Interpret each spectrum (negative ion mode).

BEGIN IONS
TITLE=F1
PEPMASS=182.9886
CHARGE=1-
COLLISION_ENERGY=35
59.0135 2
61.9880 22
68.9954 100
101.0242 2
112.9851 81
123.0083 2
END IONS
The ion is C3HF6O2-. Class: Organooxygen compounds. Estimated probability 0.99. Retention 3.1 min.
Peak formulas, by exact mass: 68.9954 = CF3- | 112.9851 = C2F3O2-

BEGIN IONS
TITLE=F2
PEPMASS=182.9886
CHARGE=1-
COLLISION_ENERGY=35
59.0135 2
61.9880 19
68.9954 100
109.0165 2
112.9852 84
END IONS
The ion is C3HF6O2-. Class: Organooxygen compounds. Estimated probability 0.99. Retention 3.0 min.
Peak formulas, by exact mass: 68.9954 = CF3- | 112.9852 = C2F3O2-

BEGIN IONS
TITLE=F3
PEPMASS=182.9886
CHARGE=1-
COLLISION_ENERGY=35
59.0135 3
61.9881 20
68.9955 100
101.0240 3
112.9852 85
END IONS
The ion is C3HF6O2-. Estimated probability 0.99. Retention 2.9 min.
Peak formulas, by exact mass: 68.9955 = CF3- | 112.9852 = C2F3O2-

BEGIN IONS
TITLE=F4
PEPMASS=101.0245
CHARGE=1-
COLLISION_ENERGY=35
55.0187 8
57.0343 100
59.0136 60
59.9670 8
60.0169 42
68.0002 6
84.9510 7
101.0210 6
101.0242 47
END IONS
The ion is C4H5O3-. Estimated probability 1.00. Retention 2.7 min.
Peak formulas, by exact mass: 55.0187 = C3H3O- | 57.0343 = C3H5O- | 59.0136 = C2H3O2- | 101.0242 = C4H5O3- (precursor)

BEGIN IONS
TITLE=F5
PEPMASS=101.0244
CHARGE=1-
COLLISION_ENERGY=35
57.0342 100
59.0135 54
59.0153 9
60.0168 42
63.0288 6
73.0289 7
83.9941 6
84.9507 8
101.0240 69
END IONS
The ion is C4H5O3-. Estimated probability 1.00. Retention 2.9 min.
Peak formulas, by exact mass: 57.0342 = C3H5O- | 59.0135 = C2H3O2- | 73.0289 = C3H5O2- | 101.0240 = C4H5O3- (precursor)

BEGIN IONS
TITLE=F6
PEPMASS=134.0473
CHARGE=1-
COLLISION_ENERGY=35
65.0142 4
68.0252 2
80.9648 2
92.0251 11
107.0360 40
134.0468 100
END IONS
[M-H]- of C5H5N5: Adenine, Nc1nc[nH]c2ncnc1-2. Estimated probability 0.95. Retention 2.8 min.
Ranked candidates for C5H5N5 [M-H]-: Adenine, Nc1nc[nH]c2ncnc1-2, p=0.95 | something else, p=0.05
Peak formulas, by exact mass: 65.0142 = C3HN2- | 92.0251 = C4H2N3- | 107.0360 = C4H3N4- | 134.0468 = C5H4N5- (precursor)

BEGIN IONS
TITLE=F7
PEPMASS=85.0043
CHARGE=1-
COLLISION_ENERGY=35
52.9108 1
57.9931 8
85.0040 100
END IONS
C2HN2O2-; most likely C2H2N2O2 as [M-H]-. No structure assigned. Estimated probability 0.94. Retention 2.8 min.
Peak formulas, by exact mass: 57.9931 = CNO2- | 85.0040 = C2HN2O2- (precursor)

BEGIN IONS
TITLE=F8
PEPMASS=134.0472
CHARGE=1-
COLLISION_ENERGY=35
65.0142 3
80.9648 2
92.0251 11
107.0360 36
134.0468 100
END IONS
[M-H]- of C5H5N5: Adenine, Nc1nc[nH]c2ncnc1-2. Estimated probability 0.95. Retention 3.0 min.
Ranked candidates for C5H5N5 [M-H]-: Adenine, Nc1nc[nH]c2ncnc1-2, p=0.95 | something else, p=0.05
Peak formulas, by exact mass: 65.0142 = C3HN2- | 92.0251 = C4H2N3- | 107.0360 = C4H3N4- | 134.0468 = C5H4N5- (precursor)

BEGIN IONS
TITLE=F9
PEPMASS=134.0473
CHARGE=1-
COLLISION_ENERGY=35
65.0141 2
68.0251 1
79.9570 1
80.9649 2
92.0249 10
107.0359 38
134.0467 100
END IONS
[M-H]- of C5H5N5: Adenine, Nc1nc[nH]c2ncnc1-2. Estimated probability 0.95. Retention 3.1 min.
Ranked candidates for C5H5N5 [M-H]-: Adenine, Nc1nc[nH]c2ncnc1-2, p=0.95 | something else, p=0.05
Peak formulas, by exact mass: 65.0141 = C3HN2- | 92.0249 = C4H2N3- | 107.0359 = C4H3N4- | 134.0467 = C5H4N5- (precursor)

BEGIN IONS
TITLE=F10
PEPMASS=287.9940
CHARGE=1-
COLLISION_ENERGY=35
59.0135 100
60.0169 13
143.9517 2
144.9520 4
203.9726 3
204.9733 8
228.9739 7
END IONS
No annotation. Retention 2.9 min.

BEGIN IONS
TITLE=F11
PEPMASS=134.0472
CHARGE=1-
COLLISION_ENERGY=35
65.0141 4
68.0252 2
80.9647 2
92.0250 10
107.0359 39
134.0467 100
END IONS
[M-H]- of C5H5N5: Adenine, Nc1nc[nH]c2ncnc1-2. Estimated probability 0.95. Retention 3.2 min.
Ranked candidates for C5H5N5 [M-H]-: Adenine, Nc1nc[nH]c2ncnc1-2, p=0.95 | something else, p=0.05
Peak formulas, by exact mass: 65.0141 = C3HN2- | 92.0250 = C4H2N3- | 107.0359 = C4H3N4- | 134.0467 = C5H4N5- (precursor)

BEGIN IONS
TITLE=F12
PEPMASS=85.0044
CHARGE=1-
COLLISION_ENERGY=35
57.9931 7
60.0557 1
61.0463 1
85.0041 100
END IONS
C2HN2O2-; most likely C2H2N2O2 as [M-H]-. No structure assigned. Estimated probability 0.92. Retention 2.9 min.
Ranked candidates for C2H2N2O2 [M-H]-: 1-cyano-N-hydroxyformamide, N#CC(=O)NO, p=0.14 | something else, p=0.86
Peak formulas, by exact mass: 57.9931 = CNO2- | 85.0041 = C2HN2O2- (precursor)

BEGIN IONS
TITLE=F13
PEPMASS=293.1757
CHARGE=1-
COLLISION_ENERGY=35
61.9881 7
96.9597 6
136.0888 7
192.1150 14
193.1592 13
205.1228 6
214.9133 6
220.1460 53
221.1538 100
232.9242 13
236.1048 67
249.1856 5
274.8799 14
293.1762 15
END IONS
No confident match or formula. Retention 3.0 min.

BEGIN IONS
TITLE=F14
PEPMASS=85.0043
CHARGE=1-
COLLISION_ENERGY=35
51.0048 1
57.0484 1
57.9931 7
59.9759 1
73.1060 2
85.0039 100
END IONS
C2HN2O2-; most likely C2H2N2O2 as [M-H]-. No structure assigned. Estimated probability 0.90. Retention 3.1 min.
Ranked candidates for C2H2N2O2 [M-H]-: 1-cyano-N-hydroxyformamide, N#CC(=O)NO, p=0.14 | something else, p=0.86
Peak formulas, by exact mass: 57.9931 = CNO2- | 85.0039 = C2HN2O2- (precursor)

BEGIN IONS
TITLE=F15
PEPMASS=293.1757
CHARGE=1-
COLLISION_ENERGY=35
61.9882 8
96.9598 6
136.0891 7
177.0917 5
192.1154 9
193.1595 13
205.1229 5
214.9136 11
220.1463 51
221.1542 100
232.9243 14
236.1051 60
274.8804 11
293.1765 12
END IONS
C17H25O4-; most likely C17H26O4 as [M-H]-. No structure assigned. Class: Prenol lipids. Estimated probability 0.98. Retention 3.0 min.
Ranked candidates for C17H26O4 [M-H]-: CC(C)(C)C1=CC(O)(CCC(=O)O)C=C(C(C)(C)C)C1=O, p=0.30 | 2-(3,5-ditert-butyl-4-hydroxyphenoxy)propanoic acid, CC(Oc1cc(C(C)(C)C)c(O)c(C(C)(C)C)c1)C(=O)O, p=0.04 | CCOC(=O)C1=CC(O)(C(C)(C)C)C(=O)C(C(C)(C)C)=C1, p=0.03 | something else, p=0.63
Peak formulas, by exact mass: 177.0917 = C11H13O2- | 193.1595 = C13H21O- | 205.1229 = C13H17O2- | 220.1463 = C14H20O2-• | 221.1542 = C14H21O2- | 236.1051 = C13H16O4-• | 293.1765 = C17H25O4- (precursor)

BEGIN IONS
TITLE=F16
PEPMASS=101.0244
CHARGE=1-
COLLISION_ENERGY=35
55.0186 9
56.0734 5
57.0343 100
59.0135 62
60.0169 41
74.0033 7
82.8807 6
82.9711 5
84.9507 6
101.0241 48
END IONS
The ion is C4H5O3-. Estimated probability 1.00. Retention 3.0 min.
Peak formulas, by exact mass: 55.0186 = C3H3O- | 57.0343 = C3H5O- | 59.0135 = C2H3O2- | 101.0241 = C4H5O3- (precursor)

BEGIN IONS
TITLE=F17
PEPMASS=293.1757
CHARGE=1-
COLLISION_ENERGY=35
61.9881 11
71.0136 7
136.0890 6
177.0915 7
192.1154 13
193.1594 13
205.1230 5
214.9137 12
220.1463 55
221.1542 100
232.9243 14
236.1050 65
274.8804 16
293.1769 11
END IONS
The ion is C17H25O4-. Estimated probability 1.00. Retention 2.8 min.
Peak formulas, by exact mass: 71.0136 = C3H3O2- | 177.0915 = C11H13O2- | 192.1154 = C12H16O2-• | 193.1594 = C13H21O- | 205.1230 = C13H17O2- | 220.1463 = C14H20O2-• | 221.1542 = C14H21O2- | 236.1050 = C13H16O4-• | 293.1769 = C17H25O4- (precursor)

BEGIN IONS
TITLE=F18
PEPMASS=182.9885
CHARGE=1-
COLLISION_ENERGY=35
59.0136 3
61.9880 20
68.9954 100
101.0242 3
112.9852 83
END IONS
The ion is C3HF6O2-. Class: Organooxygen compounds. Estimated probability 0.99. Retention 3.1 min.
Peak formulas, by exact mass: 68.9954 = CF3- | 112.9852 = C2F3O2-

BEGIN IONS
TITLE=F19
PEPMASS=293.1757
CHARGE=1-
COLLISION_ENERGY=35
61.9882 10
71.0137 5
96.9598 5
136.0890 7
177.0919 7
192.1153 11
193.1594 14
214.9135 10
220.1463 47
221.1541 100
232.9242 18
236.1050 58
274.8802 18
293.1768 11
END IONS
The ion is C17H25O4-. Class: Prenol lipids. Estimated probability 1.00. Retention 2.7 min.
Peak formulas, by exact mass: 71.0137 = C3H3O2- | 177.0919 = C11H13O2- | 192.1153 = C12H16O2-• | 193.1594 = C13H21O- | 220.1463 = C14H20O2-• | 221.1541 = C14H21O2- | 236.1050 = C13H16O4-• | 293.1768 = C17H25O4- (precursor)

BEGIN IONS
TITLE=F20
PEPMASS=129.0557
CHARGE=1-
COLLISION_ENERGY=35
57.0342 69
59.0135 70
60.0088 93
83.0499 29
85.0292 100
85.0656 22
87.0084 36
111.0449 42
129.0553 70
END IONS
The ion is C6H9O3-. Estimated probability 1.00. Retention 2.8 min.
Peak formulas, by exact mass: 57.0342 = C3H5O- | 59.0135 = C2H3O2- | 83.0499 = C5H7O- | 85.0292 = C4H5O2- | 85.0656 = C5H9O- | 87.0084 = C3H3O3- | 111.0449 = C6H7O2- | 129.0553 = C6H9O3- (precursor)

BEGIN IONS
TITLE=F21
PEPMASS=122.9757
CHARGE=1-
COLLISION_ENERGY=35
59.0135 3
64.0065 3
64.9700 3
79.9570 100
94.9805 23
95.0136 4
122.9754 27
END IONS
The ion is C2H3O4S-. Class: Organic sulfonic acids and derivatives. Estimated probability 1.00. Retention 3.0 min.
Peak formulas, by exact mass: 94.9805 = CH3O3S- | 122.9754 = C2H3O4S- (precursor)

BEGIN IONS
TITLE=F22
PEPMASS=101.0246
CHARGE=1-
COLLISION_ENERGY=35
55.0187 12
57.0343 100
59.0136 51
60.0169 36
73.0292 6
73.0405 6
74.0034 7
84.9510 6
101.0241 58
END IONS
The ion is C4H5O3-. Estimated probability 1.00. Retention 3.0 min.
Peak formulas, by exact mass: 55.0187 = C3H3O- | 57.0343 = C3H5O- | 59.0136 = C2H3O2- | 73.0292 = C3H5O2- | 101.0241 = C4H5O3- (precursor)

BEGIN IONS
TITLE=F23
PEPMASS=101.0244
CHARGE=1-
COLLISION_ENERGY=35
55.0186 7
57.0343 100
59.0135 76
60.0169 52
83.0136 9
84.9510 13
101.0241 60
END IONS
The ion is C4H5O3-. Estimated probability 1.00. Retention 2.8 min.
Peak formulas, by exact mass: 55.0186 = C3H3O- | 57.0343 = C3H5O- | 59.0135 = C2H3O2- | 83.0136 = C4H3O2- | 101.0241 = C4H5O3- (precursor)

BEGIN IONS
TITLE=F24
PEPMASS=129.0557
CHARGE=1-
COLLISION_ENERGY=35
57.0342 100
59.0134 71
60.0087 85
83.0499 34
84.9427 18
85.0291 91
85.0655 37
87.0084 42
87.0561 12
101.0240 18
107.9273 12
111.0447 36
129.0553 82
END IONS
The ion is C6H9O3-. Estimated probability 1.00. Retention 2.9 min.
Peak formulas, by exact mass: 57.0342 = C3H5O- | 59.0134 = C2H3O2- | 83.0499 = C5H7O- | 85.0291 = C4H5O2- | 85.0655 = C5H9O- | 87.0084 = C3H3O3- | 101.0240 = C4H5O3- | 111.0447 = C6H7O2- | 129.0553 = C6H9O3- (precursor)

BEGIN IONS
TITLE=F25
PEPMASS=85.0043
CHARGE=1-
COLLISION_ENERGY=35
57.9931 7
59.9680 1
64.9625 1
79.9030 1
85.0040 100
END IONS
C2HN2O2-; most likely C2H2N2O2 as [M-H]-. No structure assigned. Estimated probability 0.90. Retention 2.8 min.
Ranked candidates for C2H2N2O2 [M-H]-: 1-cyano-N-hydroxyformamide, N#CC(=O)NO, p=0.14 | something else, p=0.86
Peak formulas, by exact mass: 57.9931 = CNO2- | 85.0040 = C2HN2O2- (precursor)

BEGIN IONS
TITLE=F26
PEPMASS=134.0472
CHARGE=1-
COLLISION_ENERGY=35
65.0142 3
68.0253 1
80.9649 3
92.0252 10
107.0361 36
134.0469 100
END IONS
[M-H]- of C5H5N5: Adenine, Nc1nc[nH]c2ncnc1-2. Estimated probability 0.95. Retention 2.9 min.
Ranked candidates for C5H5N5 [M-H]-: Adenine, Nc1nc[nH]c2ncnc1-2, p=0.95 | something else, p=0.05
Peak formulas, by exact mass: 65.0142 = C3HN2- | 92.0252 = C4H2N3- | 107.0361 = C4H3N4- | 134.0469 = C5H4N5- (precursor)

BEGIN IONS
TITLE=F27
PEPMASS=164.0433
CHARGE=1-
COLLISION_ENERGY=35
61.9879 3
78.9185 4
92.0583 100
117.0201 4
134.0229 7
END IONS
Not annotated. Retention 3.0 min.

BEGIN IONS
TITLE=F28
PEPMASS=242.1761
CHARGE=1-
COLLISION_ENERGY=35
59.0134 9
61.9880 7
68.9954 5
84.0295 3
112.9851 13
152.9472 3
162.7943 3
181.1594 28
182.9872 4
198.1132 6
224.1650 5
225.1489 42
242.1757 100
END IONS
The ion is C13H24NO3-. Class: Fatty Acyls. Estimated probability 1.00. Retention 3.1 min.
Peak formulas, by exact mass: 59.0134 = C2H3O2- | 181.1594 = C12H21O- | 198.1132 = C10H16NO3- | 224.1650 = C13H22NO2- | 225.1489 = C13H21O3- | 242.1757 = C13H24NO3- (precursor)

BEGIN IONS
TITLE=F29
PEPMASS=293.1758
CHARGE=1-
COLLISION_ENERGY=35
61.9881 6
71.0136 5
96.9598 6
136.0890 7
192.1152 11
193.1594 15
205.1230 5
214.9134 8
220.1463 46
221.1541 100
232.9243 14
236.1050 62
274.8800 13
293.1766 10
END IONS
Formula only (level 4): ion C17H25O4-; adduct uncertain. Retention 2.9 min.
Peak formulas, by exact mass: 71.0136 = C3H3O2- | 192.1152 = C12H16O2-• | 193.1594 = C13H21O- | 205.1230 = C13H17O2- | 220.1463 = C14H20O2-• | 221.1541 = C14H21O2- | 236.1050 = C13H16O4-• | 293.1766 = C17H25O4- (precursor)

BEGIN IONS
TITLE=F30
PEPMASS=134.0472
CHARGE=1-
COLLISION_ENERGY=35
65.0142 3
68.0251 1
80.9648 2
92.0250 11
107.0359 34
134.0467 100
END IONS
[M-H]- of C5H5N5: Adenine, Nc1nc[nH]c2ncnc1-2. Estimated probability 0.95. Retention 2.9 min.
Ranked candidates for C5H5N5 [M-H]-: Adenine, Nc1nc[nH]c2ncnc1-2, p=0.95 | something else, p=0.05
Peak formulas, by exact mass: 65.0142 = C3HN2- | 92.0250 = C4H2N3- | 107.0359 = C4H3N4- | 134.0467 = C5H4N5- (precursor)

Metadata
Sample origin: Homo sapiens
Mass spectrometer: Thermo Orbitrap Fusion Lumos Tribrid
Sample: material: pre-infusion CD19 CAR-T cells; method: HILIC negative mode; clinical group: leukemia; outcome: Short term responders; sample source: CAR-T cells
Project: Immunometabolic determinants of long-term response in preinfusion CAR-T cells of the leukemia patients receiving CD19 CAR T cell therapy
